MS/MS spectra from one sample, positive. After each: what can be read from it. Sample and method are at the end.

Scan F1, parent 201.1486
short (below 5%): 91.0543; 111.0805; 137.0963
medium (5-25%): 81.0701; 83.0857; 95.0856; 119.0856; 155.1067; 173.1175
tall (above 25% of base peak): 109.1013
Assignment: Composition C11H21O3+; not identified further. (p = 1.00). Observed at 12.2 min.
Assigned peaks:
m/z 81.0701 C6H9+ loss of C5H12O3
m/z 83.0857 C6H11+ loss of C5H10O3
m/z 91.0543 C7H7+ loss of C4H14O3
m/z 95.0856 C7H11+ loss of C4H10O3
m/z 109.1013 C8H13+ loss of C3H8O3
m/z 111.0805 C7H11O+ loss of C4H10O2
m/z 119.0856 C9H11+ loss of C2H10O3
m/z 137.0963 C9H13O+ loss of C2H8O2
m/z 155.1067 C9H15O2+ loss of C2H6O
m/z 173.1175 C9H17O3+ loss of C2H4

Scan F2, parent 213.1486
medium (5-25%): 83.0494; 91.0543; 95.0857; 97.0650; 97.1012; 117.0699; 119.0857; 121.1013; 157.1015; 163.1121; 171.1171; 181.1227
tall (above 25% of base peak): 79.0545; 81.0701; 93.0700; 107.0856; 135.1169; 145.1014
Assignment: Composition C12H21O3+; not identified further. (p = 1.00). Observed at 12.2 min.
Assigned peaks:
m/z 79.0545 C6H7+ loss of C6H14O3
m/z 81.0701 C6H9+ loss of C6H12O3
m/z 83.0494 C5H7O+ loss of C7H14O2
m/z 91.0543 C7H7+ loss of C5H14O3
m/z 93.0700 C7H9+ loss of C5H12O3
m/z 95.0857 C7H11+ loss of C5H10O3
m/z 97.0650 C6H9O+ loss of C6H12O2
m/z 97.1012 C7H13+ loss of C5H8O3
m/z 107.0856 C8H11+ loss of C4H10O3
m/z 117.0699 C9H9+ loss of C3H12O3
m/z 119.0857 C9H11+ loss of C3H10O3
m/z 121.1013 C9H13+ loss of C3H8O3
m/z 135.1169 C10H15+ loss of C2H6O3
m/z 145.1014 C11H13+ loss of CH8O3
m/z 163.1121 C11H15O+ loss of CH6O2
m/z 181.1227 C11H17O2+ loss of CH4O

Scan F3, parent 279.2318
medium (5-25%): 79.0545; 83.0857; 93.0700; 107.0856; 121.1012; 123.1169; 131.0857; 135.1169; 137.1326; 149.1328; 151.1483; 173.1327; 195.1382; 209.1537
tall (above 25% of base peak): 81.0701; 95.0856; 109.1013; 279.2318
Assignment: [M+H]+ of FA 18:3, C18H30O2; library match, given at the level the spectrum supports. Observed at 12.3 min.
Assigned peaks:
m/z 79.0545 C6H7+
m/z 81.0701 C6H9+ loss of C12H22O2
m/z 83.0857 C6H11+ loss of C12H20O2
m/z 93.0700 C7H9+ loss of C11H22O2
m/z 95.0856 C7H11+ loss of C11H20O2
m/z 107.0856 C8H11+ loss of C10H20O2
m/z 109.1013 C8H13+ loss of C10H18O2
m/z 121.1012 C9H13+ loss of C9H18O2
m/z 123.1169 C9H15+ loss of C9H16O2
m/z 131.0857 C10H11+ loss of C8H20O2
m/z 135.1169 C10H15+ loss of C8H16O2
m/z 137.1326 C10H17+ loss of C8H14O2
m/z 149.1328 C11H17+ loss of C7H14O2
m/z 151.1483 C11H19+ loss of C7H12O2
m/z 195.1382 C12H19O2+ loss of C6H12
m/z 209.1537 C13H21O2+ loss of C5H10
m/z 279.2318 C18H31O2+ precursor

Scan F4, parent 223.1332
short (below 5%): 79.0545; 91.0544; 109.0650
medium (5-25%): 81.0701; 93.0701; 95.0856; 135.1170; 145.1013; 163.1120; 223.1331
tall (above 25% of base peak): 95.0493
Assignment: Composition C13H19O3+; not identified further. (p = 0.99). Observed at 12.3 min.
Assigned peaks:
m/z 79.0545 C6H7+ loss of C7H12O3
m/z 81.0701 C6H9+ loss of C7H10O3
m/z 91.0544 C7H7+ loss of C6H12O3
m/z 93.0701 C7H9+ loss of C6H10O3
m/z 95.0493 C6H7O+ loss of C7H12O2
m/z 95.0856 C7H11+ loss of C6H8O3
m/z 109.0650 C7H9O+ loss of C6H10O2
m/z 135.1170 C10H15+ loss of C3H4O3
m/z 145.1013 C11H13+ loss of C2H6O3
m/z 163.1120 C11H15O+ loss of C2H4O2
m/z 223.1331 C13H19O3+ precursor

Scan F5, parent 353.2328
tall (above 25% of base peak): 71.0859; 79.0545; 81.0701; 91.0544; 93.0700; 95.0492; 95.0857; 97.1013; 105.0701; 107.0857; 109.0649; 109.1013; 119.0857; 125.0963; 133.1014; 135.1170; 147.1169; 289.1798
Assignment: Tentative composition C20H33O5+. (p = 0.64). Observed at 12.3 min.
Assigned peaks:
m/z 71.0859 C5H11+
m/z 79.0545 C6H7+
m/z 81.0701 C6H9+
m/z 91.0544 C7H7+
m/z 93.0700 C7H9+
m/z 95.0492 C6H7O+
m/z 95.0857 C7H11+
m/z 97.1013 C7H13+
m/z 105.0701 C8H9+
m/z 107.0857 C8H11+
m/z 109.0649 C7H9O+
m/z 109.1013 C8H13+
m/z 119.0857 C9H11+
m/z 125.0963 C8H13O+
m/z 133.1014 C10H13+
m/z 135.1170 C10H15+
m/z 147.1169 C11H15+
m/z 289.1798 C18H25O3+ loss of C2H8O2

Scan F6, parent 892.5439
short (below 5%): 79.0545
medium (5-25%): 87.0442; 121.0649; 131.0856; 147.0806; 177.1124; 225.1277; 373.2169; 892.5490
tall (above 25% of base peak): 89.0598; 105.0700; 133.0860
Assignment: Ion C48H78NO14+, likely [M+NH4]+ of C48H74O14; structure open. (p = 0.94). Observed at 12.3 min.
Assigned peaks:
m/z 79.0545 C6H7+
m/z 87.0442 C4H7O2+
m/z 105.0700 C8H9+
m/z 121.0649 C8H9O+
m/z 131.0856 C10H11+
m/z 147.0806 C10H11O+
m/z 225.1277 C16H17O+
m/z 373.2169 C26H29O2+
m/z 892.5490 C48H78NO14+ precursor
Structure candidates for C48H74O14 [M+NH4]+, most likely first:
CC(c1ccccc1)c1ccc(OCCOCCOCCOCCOCCOCCOCCOCCOCCOCCOCCOCCOCCO)c(C(C)c2ccccc2)c1: 30%
other: 70%

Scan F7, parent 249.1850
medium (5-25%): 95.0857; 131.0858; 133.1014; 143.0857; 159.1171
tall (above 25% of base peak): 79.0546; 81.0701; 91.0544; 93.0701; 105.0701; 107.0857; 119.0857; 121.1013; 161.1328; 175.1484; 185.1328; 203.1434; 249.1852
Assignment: Composition C16H25O2+; not identified further. (p = 1.00). Observed at 12.3 min.
Assigned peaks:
m/z 79.0546 C6H7+ loss of C10H18O2
m/z 81.0701 C6H9+ loss of C10H16O2
m/z 91.0544 C7H7+ loss of C9H18O2
m/z 93.0701 C7H9+ loss of C9H16O2
m/z 95.0857 C7H11+ loss of C9H14O2
m/z 105.0701 C8H9+ loss of C8H16O2
m/z 107.0857 C8H11+ loss of C8H14O2
m/z 119.0857 C9H11+ loss of C7H14O2
m/z 121.1013 C9H13+ loss of C7H12O2
m/z 131.0858 C10H11+ loss of C6H14O2
m/z 133.1014 C10H13+ loss of C6H12O2
m/z 159.1171 C12H15+ loss of C4H10O2
m/z 161.1328 C12H17+ loss of C4H8O2
m/z 175.1484 C13H19+ loss of C3H6O2
m/z 185.1328 C14H17+ loss of C2H8O2
m/z 203.1434 C14H19O+ loss of C2H6O
m/z 249.1852 C16H25O2+ precursor

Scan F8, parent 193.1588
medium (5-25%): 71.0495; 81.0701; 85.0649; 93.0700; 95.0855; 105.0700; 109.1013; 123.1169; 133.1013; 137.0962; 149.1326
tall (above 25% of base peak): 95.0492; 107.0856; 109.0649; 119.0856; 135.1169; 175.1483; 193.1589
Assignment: Composition C13H21O+; not identified further. (p = 1.00). Observed at 12.3 min.
Assigned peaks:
m/z 71.0495 C4H7O+ loss of C9H14
m/z 81.0701 C6H9+ loss of C7H12O
m/z 85.0649 C5H9O+ loss of C8H12
m/z 93.0700 C7H9+ loss of C6H12O
m/z 95.0492 C6H7O+ loss of C7H14
m/z 95.0855 C7H11+ loss of C6H10O
m/z 105.0700 C8H9+ loss of C5H12O
m/z 107.0856 C8H11+ loss of C5H10O
m/z 109.0649 C7H9O+ loss of C6H12
m/z 109.1013 C8H13+ loss of C5H8O
m/z 119.0856 C9H11+ loss of C4H10O
m/z 123.1169 C9H15+ loss of C4H6O
m/z 133.1013 C10H13+ loss of C3H8O
m/z 135.1169 C10H15+ loss of C3H6O
m/z 137.0962 C9H13O+ loss of C4H8
m/z 149.1326 C11H17+ loss of C2H4O
m/z 175.1483 C13H19+ loss of H2O
m/z 193.1589 C13H21O+ precursor
Structure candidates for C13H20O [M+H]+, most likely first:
Ionone, CC(=O)C=CC1C(C)=CCCC1(C)C: 39%
pseudoionone, CC(=O)C=CC=C(C)CCC=C(C)C: 10%
7-methyl-4-propan-2-yl-1,3,3a,4,5,7a-hexahydroinden-2-one, CC1=CCC(C(C)C)C2CC(=O)CC12: 4%
other: 47%

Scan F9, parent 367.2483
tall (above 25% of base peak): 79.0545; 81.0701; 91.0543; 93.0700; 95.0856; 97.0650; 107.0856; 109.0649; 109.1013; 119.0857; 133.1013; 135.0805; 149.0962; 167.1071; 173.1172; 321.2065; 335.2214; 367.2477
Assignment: Composition C21H35O5+; not identified further. (p = 0.98). Observed at 12.4 min.
Assigned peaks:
m/z 79.0545 C6H7+
m/z 81.0701 C6H9+
m/z 91.0543 C7H7+
m/z 93.0700 C7H9+
m/z 95.0856 C7H11+
m/z 97.0650 C6H9O+
m/z 107.0856 C8H11+
m/z 109.0649 C7H9O+
m/z 109.1013 C8H13+
m/z 119.0857 C9H11+
m/z 133.1013 C10H13+
m/z 135.0805 C9H11O+
m/z 149.0962 C10H13O+
m/z 167.1071 C10H15O2+
m/z 173.1172 C9H17O3+ loss of C12H18O2
m/z 321.2065 C19H29O4+ loss of C2H6O
m/z 335.2214 C20H31O4+ loss of CH4O
m/z 367.2477 C21H35O5+ precursor

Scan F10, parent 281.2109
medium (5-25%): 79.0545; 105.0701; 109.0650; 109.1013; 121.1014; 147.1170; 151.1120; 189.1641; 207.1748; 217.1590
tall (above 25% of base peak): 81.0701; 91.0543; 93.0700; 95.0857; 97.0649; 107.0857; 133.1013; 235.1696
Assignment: Ion C17H29O3+, likely [M+H]+ of C17H28O3; structure open. (p = 0.90). Observed at 12.4 min.
Assigned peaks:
m/z 79.0545 C6H7+
m/z 81.0701 C6H9+
m/z 91.0543 C7H7+ loss of C10H22O3
m/z 93.0700 C7H9+ loss of C10H20O3
m/z 95.0857 C7H11+ loss of C10H18O3
m/z 97.0649 C6H9O+ loss of C11H20O2
m/z 105.0701 C8H9+ loss of C9H20O3
m/z 107.0857 C8H11+ loss of C9H18O3
m/z 109.0650 C7H9O+ loss of C10H20O2
m/z 109.1013 C8H13+ loss of C9H16O3
m/z 121.1014 C9H13+ loss of C8H16O3
m/z 133.1013 C10H13+ loss of C7H16O3
m/z 147.1170 C11H15+ loss of C6H14O3
m/z 151.1120 C10H15O+ loss of C7H14O2
m/z 189.1641 C14H21+ loss of C3H8O3
m/z 207.1748 C14H23O+ loss of C3H6O2
m/z 217.1590 C15H21O+ loss of C2H8O2
m/z 235.1696 C15H23O2+ loss of C2H6O

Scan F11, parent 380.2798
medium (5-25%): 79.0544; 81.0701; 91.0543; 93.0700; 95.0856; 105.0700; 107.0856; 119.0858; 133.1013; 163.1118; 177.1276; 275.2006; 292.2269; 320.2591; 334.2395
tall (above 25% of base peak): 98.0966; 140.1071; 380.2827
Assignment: Composition C22H38NO4+; not identified further. (p = 0.98). Observed at 12.4 min.
Assigned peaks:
m/z 79.0544 C6H7+
m/z 81.0701 C6H9+
m/z 91.0543 C7H7+
m/z 93.0700 C7H9+
m/z 95.0856 C7H11+
m/z 98.0966 C6H12N+
m/z 105.0700 C8H9+
m/z 107.0856 C8H11+
m/z 119.0858 C9H11+
m/z 133.1013 C10H13+
m/z 140.1071 C8H14NO+
m/z 163.1118 C11H15O+
m/z 177.1276 C12H17O+
m/z 275.2006 C18H27O2+ loss of C4H11NO2
m/z 292.2269 C18H30NO2+ loss of C4H8O2
m/z 320.2591 C20H34NO2+ loss of C2H4O2
m/z 334.2395 C20H32NO3+ loss of C2H6O
m/z 380.2827 C22H38NO4+ precursor

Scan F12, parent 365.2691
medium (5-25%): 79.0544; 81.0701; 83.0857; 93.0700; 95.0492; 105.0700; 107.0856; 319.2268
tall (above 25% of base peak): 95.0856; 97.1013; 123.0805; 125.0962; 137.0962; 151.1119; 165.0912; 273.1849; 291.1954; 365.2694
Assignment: Composition C22H37O4+; not identified further. Class: Fatty Acyls. (p = 0.99). Observed at 12.4 min.
Assigned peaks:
m/z 79.0544 C6H7+
m/z 81.0701 C6H9+
m/z 83.0857 C6H11+
m/z 93.0700 C7H9+
m/z 95.0492 C6H7O+
m/z 95.0856 C7H11+
m/z 97.1013 C7H13+
m/z 105.0700 C8H9+
m/z 107.0856 C8H11+
m/z 123.0805 C8H11O+
m/z 125.0962 C8H13O+
m/z 137.0962 C9H13O+
m/z 151.1119 C10H15O+
m/z 165.0912 C10H13O2+
m/z 291.1954 C18H27O3+ loss of C4H10O
m/z 319.2268 C20H31O3+ loss of C2H6O
m/z 365.2694 C22H37O4+ precursor

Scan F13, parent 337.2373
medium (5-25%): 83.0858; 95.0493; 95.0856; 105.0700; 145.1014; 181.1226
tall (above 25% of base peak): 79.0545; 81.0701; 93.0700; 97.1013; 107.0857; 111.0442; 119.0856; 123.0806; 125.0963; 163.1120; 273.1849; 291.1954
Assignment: Composition C20H33O4+; not identified further. (p = 1.00). Observed at 12.4 min.
Assigned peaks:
m/z 79.0545 C6H7+
m/z 81.0701 C6H9+
m/z 83.0858 C6H11+
m/z 93.0700 C7H9+
m/z 95.0493 C6H7O+
m/z 95.0856 C7H11+
m/z 97.1013 C7H13+
m/z 105.0700 C8H9+
m/z 107.0857 C8H11+
m/z 111.0442 C6H7O2+
m/z 119.0856 C9H11+
m/z 123.0806 C8H11O+
m/z 125.0963 C8H13O+
m/z 145.1014 C11H13+ loss of C9H20O4
m/z 163.1120 C11H15O+ loss of C9H18O3
m/z 181.1226 C11H17O2+ loss of C9H16O2
m/z 273.1849 C18H25O2+ loss of C2H8O2
m/z 291.1954 C18H27O3+ loss of C2H6O

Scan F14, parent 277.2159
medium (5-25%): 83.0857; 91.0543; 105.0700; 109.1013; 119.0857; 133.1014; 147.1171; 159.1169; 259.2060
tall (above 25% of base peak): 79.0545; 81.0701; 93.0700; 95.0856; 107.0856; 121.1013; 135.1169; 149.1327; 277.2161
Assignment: Composition C18H29O2+; not identified further. (p = 1.00). Observed at 12.4 min.
Assigned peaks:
m/z 79.0545 C6H7+ loss of C12H22O2
m/z 81.0701 C6H9+ loss of C12H20O2
m/z 83.0857 C6H11+ loss of C12H18O2
m/z 91.0543 C7H7+ loss of C11H22O2
m/z 93.0700 C7H9+ loss of C11H20O2
m/z 95.0856 C7H11+ loss of C11H18O2
m/z 105.0700 C8H9+ loss of C10H20O2
m/z 107.0856 C8H11+ loss of C10H18O2
m/z 109.1013 C8H13+ loss of C10H16O2
m/z 119.0857 C9H11+ loss of C9H18O2
m/z 121.1013 C9H13+ loss of C9H16O2
m/z 133.1014 C10H13+ loss of C8H16O2
m/z 135.1169 C10H15+ loss of C8H14O2
m/z 147.1171 C11H15+ loss of C7H14O2
m/z 149.1327 C11H17+ loss of C7H12O2
m/z 159.1169 C12H15+ loss of C6H14O2
m/z 259.2060 C18H27O+ loss of H2O
m/z 277.2161 C18H29O2+ precursor

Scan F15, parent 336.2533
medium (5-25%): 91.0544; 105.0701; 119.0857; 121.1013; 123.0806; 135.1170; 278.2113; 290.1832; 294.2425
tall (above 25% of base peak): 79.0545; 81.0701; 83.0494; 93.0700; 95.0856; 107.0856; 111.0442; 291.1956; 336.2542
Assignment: Composition C20H34NO3+; not identified further. (p = 1.00). Observed at 12.4 min.
Assigned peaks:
m/z 79.0545 C6H7+
m/z 81.0701 C6H9+
m/z 83.0494 C5H7O+
m/z 91.0544 C7H7+
m/z 93.0700 C7H9+
m/z 95.0856 C7H11+
m/z 105.0701 C8H9+
m/z 107.0856 C8H11+
m/z 111.0442 C6H7O2+
m/z 119.0857 C9H11+
m/z 121.1013 C9H13+
m/z 123.0806 C8H11O+
m/z 135.1170 C10H15+
m/z 278.2113 C17H28NO2+ loss of C3H6O
m/z 291.1956 C18H27O3+ loss of C2H7N
m/z 294.2425 C18H32NO2+ loss of C2H2O
m/z 336.2542 C20H34NO3+ precursor

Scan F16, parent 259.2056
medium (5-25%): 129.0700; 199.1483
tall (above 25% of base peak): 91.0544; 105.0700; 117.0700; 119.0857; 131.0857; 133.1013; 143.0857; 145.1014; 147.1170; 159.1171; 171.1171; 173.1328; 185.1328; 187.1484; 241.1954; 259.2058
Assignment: Composition C18H27O+; not identified further. (p = 1.00). Observed at 12.4 min.
Assigned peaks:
m/z 91.0544 C7H7+ loss of C11H20O
m/z 105.0700 C8H9+ loss of C10H18O
m/z 117.0700 C9H9+ loss of C9H18O
m/z 119.0857 C9H11+ loss of C9H16O
m/z 129.0700 C10H9+ loss of C8H18O
m/z 131.0857 C10H11+ loss of C8H16O
m/z 133.1013 C10H13+ loss of C8H14O
m/z 143.0857 C11H11+ loss of C7H16O
m/z 145.1014 C11H13+ loss of C7H14O
m/z 147.1170 C11H15+ loss of C7H12O
m/z 159.1171 C12H15+ loss of C6H12O
m/z 171.1171 C13H15+ loss of C5H12O
m/z 173.1328 C13H17+ loss of C5H10O
m/z 185.1328 C14H17+ loss of C4H10O
m/z 187.1484 C14H19+ loss of C4H8O
m/z 199.1483 C15H19+ loss of C3H8O
m/z 241.1954 C18H25+ loss of H2O
m/z 259.2058 C18H27O+ precursor

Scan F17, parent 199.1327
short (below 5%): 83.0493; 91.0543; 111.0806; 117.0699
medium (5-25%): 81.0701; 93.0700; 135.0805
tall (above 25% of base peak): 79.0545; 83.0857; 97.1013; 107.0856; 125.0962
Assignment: Composition C11H19O3+; not identified further. (p = 1.00). Observed at 12.4 min.
Assigned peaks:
m/z 79.0545 C6H7+ loss of C5H12O3
m/z 81.0701 C6H9+ loss of C5H10O3
m/z 83.0493 C5H7O+ loss of C6H12O2
m/z 83.0857 C6H11+ loss of C5H8O3
m/z 91.0543 C7H7+ loss of C4H12O3
m/z 93.0700 C7H9+ loss of C4H10O3
m/z 97.1013 C7H13+ loss of C4H6O3
m/z 107.0856 C8H11+ loss of C3H8O3
m/z 111.0806 C7H11O+ loss of C4H8O2
m/z 117.0699 C9H9+ loss of C2H10O3
m/z 125.0962 C8H13O+ loss of C3H6O2
m/z 135.0805 C9H11O+ loss of C2H8O2
Structure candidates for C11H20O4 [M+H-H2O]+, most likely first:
azelaic acid monoethyl ester, CCOC(=O)CCCCCCCC(=O)O: 16%
other: 84%

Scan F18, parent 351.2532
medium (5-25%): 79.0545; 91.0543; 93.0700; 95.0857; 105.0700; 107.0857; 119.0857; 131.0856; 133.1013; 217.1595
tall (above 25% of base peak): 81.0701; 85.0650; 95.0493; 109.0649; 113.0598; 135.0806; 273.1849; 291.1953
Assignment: Composition C21H35O4+; not identified further. (p = 1.00). Observed at 12.4 min.
Assigned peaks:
m/z 79.0545 C6H7+
m/z 81.0701 C6H9+
m/z 85.0650 C5H9O+
m/z 91.0543 C7H7+
m/z 93.0700 C7H9+
m/z 95.0493 C6H7O+
m/z 95.0857 C7H11+
m/z 105.0700 C8H9+
m/z 107.0857 C8H11+
m/z 109.0649 C7H9O+
m/z 113.0598 C6H9O2+
m/z 119.0857 C9H11+
m/z 131.0856 C10H11+
m/z 133.1013 C10H13+
m/z 135.0806 C9H11O+
m/z 217.1595 C15H21O+ loss of C6H14O3
m/z 273.1849 C18H25O2+ loss of C3H10O2
m/z 291.1953 C18H27O3+ loss of C3H8O

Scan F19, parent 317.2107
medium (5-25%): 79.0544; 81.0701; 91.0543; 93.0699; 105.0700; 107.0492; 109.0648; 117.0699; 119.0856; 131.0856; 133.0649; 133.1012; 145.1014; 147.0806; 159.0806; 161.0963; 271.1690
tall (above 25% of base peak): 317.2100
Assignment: Composition C20H29O3+; not identified further. (p = 0.98). Observed at 12.5 min.
Assigned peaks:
m/z 79.0544 C6H7+
m/z 81.0701 C6H9+
m/z 91.0543 C7H7+
m/z 93.0699 C7H9+
m/z 105.0700 C8H9+
m/z 107.0492 C7H7O+
m/z 109.0648 C7H9O+
m/z 117.0699 C9H9+
m/z 119.0856 C9H11+ loss of C11H18O3
m/z 131.0856 C10H11+ loss of C10H18O3
m/z 133.0649 C9H9O+ loss of C11H20O2
m/z 133.1012 C10H13+ loss of C10H16O3
m/z 145.1014 C11H13+ loss of C9H16O3
m/z 147.0806 C10H11O+ loss of C10H18O2
m/z 159.0806 C11H11O+ loss of C9H18O2
m/z 161.0963 C11H13O+ loss of C9H16O2
m/z 271.1690 C18H23O2+ loss of C2H6O
m/z 317.2100 C20H29O3+ precursor

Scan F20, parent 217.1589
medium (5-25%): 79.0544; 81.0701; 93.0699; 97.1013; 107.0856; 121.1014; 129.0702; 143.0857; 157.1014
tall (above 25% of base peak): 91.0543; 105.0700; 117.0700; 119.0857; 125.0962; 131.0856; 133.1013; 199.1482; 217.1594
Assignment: Composition C15H21O+; not identified further. (p = 1.00). Observed at 12.5 min.
Assigned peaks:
m/z 79.0544 C6H7+ loss of C9H14O
m/z 81.0701 C6H9+ loss of C9H12O
m/z 91.0543 C7H7+ loss of C8H14O
m/z 93.0699 C7H9+ loss of C8H12O
m/z 97.1013 C7H13+ loss of C8H8O
m/z 105.0700 C8H9+ loss of C7H12O
m/z 107.0856 C8H11+ loss of C7H10O
m/z 117.0700 C9H9+ loss of C6H12O
m/z 119.0857 C9H11+ loss of C6H10O
m/z 121.1014 C9H13+ loss of C6H8O
m/z 125.0962 C8H13O+ loss of C7H8
m/z 129.0702 C10H9+ loss of C5H12O
m/z 131.0856 C10H11+ loss of C5H10O
m/z 133.1013 C10H13+ loss of C5H8O
m/z 143.0857 C11H11+ loss of C4H10O
m/z 157.1014 C12H13+ loss of C3H8O
m/z 199.1482 C15H19+ loss of H2O
m/z 217.1594 C15H21O+ precursor

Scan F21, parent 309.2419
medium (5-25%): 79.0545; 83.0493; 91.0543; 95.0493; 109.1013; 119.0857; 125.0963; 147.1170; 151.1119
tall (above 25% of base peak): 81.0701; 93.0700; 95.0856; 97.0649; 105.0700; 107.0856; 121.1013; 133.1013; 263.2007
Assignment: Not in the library, but it fragments like FA 18:2 offset by +27.9949 = +CO. Ion C19H33O3+, neutral C19H32O3. Treat the relationship as a lead only. Observed at 12.5 min.
Assigned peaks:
m/z 79.0545 C6H7+
m/z 81.0701 C6H9+
m/z 83.0493 C5H7O+
m/z 91.0543 C7H7+
m/z 93.0700 C7H9+
m/z 95.0493 C6H7O+
m/z 95.0856 C7H11+
m/z 97.0649 C6H9O+
m/z 105.0700 C8H9+
m/z 107.0856 C8H11+
m/z 109.1013 C8H13+
m/z 119.0857 C9H11+ loss of C10H22O3
m/z 121.1013 C9H13+ loss of C10H20O3
m/z 125.0963 C8H13O+ loss of C11H20O2
m/z 133.1013 C10H13+ loss of C9H20O3
m/z 147.1170 C11H15+ loss of C8H18O3
m/z 151.1119 C10H15O+ loss of C9H18O2

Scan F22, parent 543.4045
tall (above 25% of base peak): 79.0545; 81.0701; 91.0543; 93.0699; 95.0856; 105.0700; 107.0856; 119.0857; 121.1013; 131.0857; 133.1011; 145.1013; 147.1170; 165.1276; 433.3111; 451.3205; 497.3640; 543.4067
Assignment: Composition C34H55O5+; not identified further. (p = 0.98). Observed at 12.5 min.
Assigned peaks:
m/z 79.0545 C6H7+
m/z 81.0701 C6H9+
m/z 91.0543 C7H7+
m/z 93.0699 C7H9+
m/z 95.0856 C7H11+
m/z 105.0700 C8H9+
m/z 107.0856 C8H11+
m/z 119.0857 C9H11+
m/z 121.1013 C9H13+
m/z 131.0857 C10H11+
m/z 133.1011 C10H13+
m/z 145.1013 C11H13+
m/z 147.1170 C11H15+
m/z 165.1276 C11H17O+
m/z 497.3640 C32H49O4+ loss of C2H6O
m/z 543.4067 C34H55O5+ precursor

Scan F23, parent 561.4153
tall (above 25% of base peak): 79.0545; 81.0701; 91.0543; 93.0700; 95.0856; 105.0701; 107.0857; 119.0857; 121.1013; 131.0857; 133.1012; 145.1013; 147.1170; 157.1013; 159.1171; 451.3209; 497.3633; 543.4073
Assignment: Ion C34H57O6+, likely [M+H]+ of C34H56O6; structure open. (p = 0.77). Observed at 12.5 min.
Assigned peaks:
m/z 79.0545 C6H7+
m/z 81.0701 C6H9+
m/z 91.0543 C7H7+
m/z 93.0700 C7H9+
m/z 95.0856 C7H11+
m/z 105.0701 C8H9+
m/z 107.0857 C8H11+
m/z 119.0857 C9H11+
m/z 121.1013 C9H13+
m/z 131.0857 C10H11+
m/z 133.1012 C10H13+
m/z 145.1013 C11H13+
m/z 147.1170 C11H15+
m/z 157.1013 C12H13+
m/z 159.1171 C12H15+
m/z 497.3633 C32H49O4+ loss of C2H8O2
m/z 543.4073 C34H55O5+ loss of H2O

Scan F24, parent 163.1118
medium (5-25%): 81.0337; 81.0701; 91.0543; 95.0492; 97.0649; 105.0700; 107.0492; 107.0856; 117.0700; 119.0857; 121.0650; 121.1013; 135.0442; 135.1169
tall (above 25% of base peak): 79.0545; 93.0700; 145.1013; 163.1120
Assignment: Composition C11H15O+; not identified further. (p = 1.00). Observed at 12.6 min.
Assigned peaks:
m/z 79.0545 C6H7+ loss of C5H8O
m/z 81.0337 C5H5O+ loss of C6H10
m/z 81.0701 C6H9+ loss of C5H6O
m/z 91.0543 C7H7+ loss of C4H8O
m/z 93.0700 C7H9+ loss of C4H6O
m/z 95.0492 C6H7O+ loss of C5H8
m/z 97.0649 C6H9O+ loss of C5H6
m/z 105.0700 C8H9+ loss of C3H6O
m/z 107.0492 C7H7O+ loss of C4H8
m/z 107.0856 C8H11+ loss of C3H4O
m/z 117.0700 C9H9+ loss of C2H6O
m/z 119.0857 C9H11+ loss of C2H4O
m/z 121.0650 C8H9O+ loss of C3H6
m/z 121.1013 C9H13+ loss of C2H2O
m/z 135.1169 C10H15+ loss of CO
m/z 145.1013 C11H13+ loss of H2O
m/z 163.1120 C11H15O+ precursor

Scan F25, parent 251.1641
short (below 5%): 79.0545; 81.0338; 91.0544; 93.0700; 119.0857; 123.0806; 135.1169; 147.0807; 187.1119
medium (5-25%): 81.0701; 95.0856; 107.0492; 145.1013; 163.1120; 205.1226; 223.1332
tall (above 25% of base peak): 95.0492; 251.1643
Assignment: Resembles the [M+H-H2O]+ spectrum of FA 18:3;O2 (m/z 293.2111); the precursor differs by -C3H6. Ion formula C15H23O3+. Treat the relationship as a lead only. Observed at 12.7 min.
Assigned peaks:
m/z 79.0545 C6H7+ loss of C9H16O3
m/z 81.0338 C5H5O+ loss of C10H18O2
m/z 81.0701 C6H9+ loss of C9H14O3
m/z 91.0544 C7H7+ loss of C8H16O3
m/z 93.0700 C7H9+ loss of C8H14O3
m/z 95.0492 C6H7O+ loss of C9H16O2
m/z 95.0856 C7H11+ loss of C8H12O3
m/z 107.0492 C7H7O+ loss of C8H16O2
m/z 119.0857 C9H11+ loss of C6H12O3
m/z 123.0806 C8H11O+ loss of C7H12O2
m/z 135.1169 C10H15+ loss of C5H8O3
m/z 145.1013 C11H13+ loss of C4H10O3
m/z 147.0807 C10H11O+ loss of C5H12O2
m/z 163.1120 C11H15O+ loss of C4H8O2
m/z 187.1119 C13H15O+ loss of C2H8O2
m/z 205.1226 C13H17O2+ loss of C2H6O
m/z 223.1332 C13H19O3+ loss of C2H4
m/z 251.1643 C15H23O3+ precursor

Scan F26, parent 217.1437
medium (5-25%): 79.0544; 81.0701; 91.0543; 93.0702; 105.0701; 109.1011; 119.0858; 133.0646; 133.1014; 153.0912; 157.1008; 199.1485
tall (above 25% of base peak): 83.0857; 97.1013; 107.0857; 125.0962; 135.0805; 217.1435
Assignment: Composition C11H21O4+; not identified further. (p = 1.00). Observed at 12.7 min.
Assigned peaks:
m/z 79.0544 C6H7+ loss of C5H14O4
m/z 81.0701 C6H9+ loss of C5H12O4
m/z 83.0857 C6H11+ loss of C5H10O4
m/z 91.0543 C7H7+ loss of C4H14O4
m/z 93.0702 C7H9+ loss of C4H12O4
m/z 97.1013 C7H13+ loss of C4H8O4
m/z 105.0701 C8H9+ loss of C3H12O4
m/z 107.0857 C8H11+ loss of C3H10O4
m/z 109.1011 C8H13+ loss of C3H8O4
m/z 119.0858 C9H11+ loss of C2H10O4
m/z 125.0962 C8H13O+ loss of C3H8O3
m/z 133.0646 C9H9O+ loss of C2H12O3
m/z 133.1014 C10H13+ loss of CH8O4
m/z 135.0805 C9H11O+ loss of C2H10O3
m/z 153.0912 C9H13O2+ loss of C2H8O2
m/z 217.1435 C11H21O4+ precursor

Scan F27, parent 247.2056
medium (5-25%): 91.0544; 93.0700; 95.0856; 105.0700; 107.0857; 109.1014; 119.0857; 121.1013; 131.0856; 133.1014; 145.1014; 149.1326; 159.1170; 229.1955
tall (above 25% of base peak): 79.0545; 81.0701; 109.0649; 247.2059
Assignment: Composition C17H27O+; not identified further. (p = 1.00). Observed at 12.7 min.
Assigned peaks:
m/z 79.0545 C6H7+ loss of C11H20O
m/z 81.0701 C6H9+ loss of C11H18O
m/z 91.0544 C7H7+ loss of C10H20O
m/z 93.0700 C7H9+ loss of C10H18O
m/z 95.0856 C7H11+ loss of C10H16O
m/z 105.0700 C8H9+ loss of C9H18O
m/z 107.0857 C8H11+ loss of C9H16O
m/z 109.0649 C7H9O+ loss of C10H18
m/z 109.1014 C8H13+ loss of C9H14O
m/z 119.0857 C9H11+ loss of C8H16O
m/z 121.1013 C9H13+ loss of C8H14O
m/z 131.0856 C10H11+ loss of C7H16O
m/z 133.1014 C10H13+ loss of C7H14O
m/z 145.1014 C11H13+ loss of C6H14O
m/z 149.1326 C11H17+ loss of C6H10O
m/z 159.1170 C12H15+ loss of C5H12O
m/z 229.1955 C17H25+ loss of H2O
m/z 247.2059 C17H27O+ precursor

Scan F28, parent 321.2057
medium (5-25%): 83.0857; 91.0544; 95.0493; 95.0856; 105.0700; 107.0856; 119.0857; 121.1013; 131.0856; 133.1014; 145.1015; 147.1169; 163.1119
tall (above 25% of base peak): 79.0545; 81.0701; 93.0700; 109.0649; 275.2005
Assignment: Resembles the [M+H-2H2O]+ spectrum of FA 18:2;O3 (m/z 293.2111); the precursor differs by +CO. Ion formula C19H29O4+. The link is tentative. Observed at 12.8 min.
Assigned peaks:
m/z 79.0545 C6H7+
m/z 81.0701 C6H9+
m/z 83.0857 C6H11+
m/z 91.0544 C7H7+
m/z 93.0700 C7H9+
m/z 95.0493 C6H7O+
m/z 95.0856 C7H11+
m/z 105.0700 C8H9+
m/z 107.0856 C8H11+
m/z 109.0649 C7H9O+
m/z 119.0857 C9H11+
m/z 121.1013 C9H13+
m/z 131.0856 C10H11+ loss of C9H18O4
m/z 133.1014 C10H13+ loss of C9H16O4
m/z 145.1015 C11H13+ loss of C8H16O4
m/z 147.1169 C11H15+ loss of C8H14O4
m/z 163.1119 C11H15O+ loss of C8H14O3
m/z 275.2005 C18H27O2+ loss of CH2O2

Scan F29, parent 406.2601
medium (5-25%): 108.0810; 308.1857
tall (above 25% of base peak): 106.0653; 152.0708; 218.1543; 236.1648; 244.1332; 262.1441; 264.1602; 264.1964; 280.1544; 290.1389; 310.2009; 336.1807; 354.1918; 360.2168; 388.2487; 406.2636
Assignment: No confident match or formula. Observed at 12.8 min.

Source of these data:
Organism listed for the study: Solanum lycopersicum
Instrument: Q Exactive
Sample: material: soil; method: Scherzo column, positive ESI, Q Exactive; extract: methanol-water (1:1)
Dataset: Tomato Endophyte Positive Mode
Keywords: Tomato, Endophyte
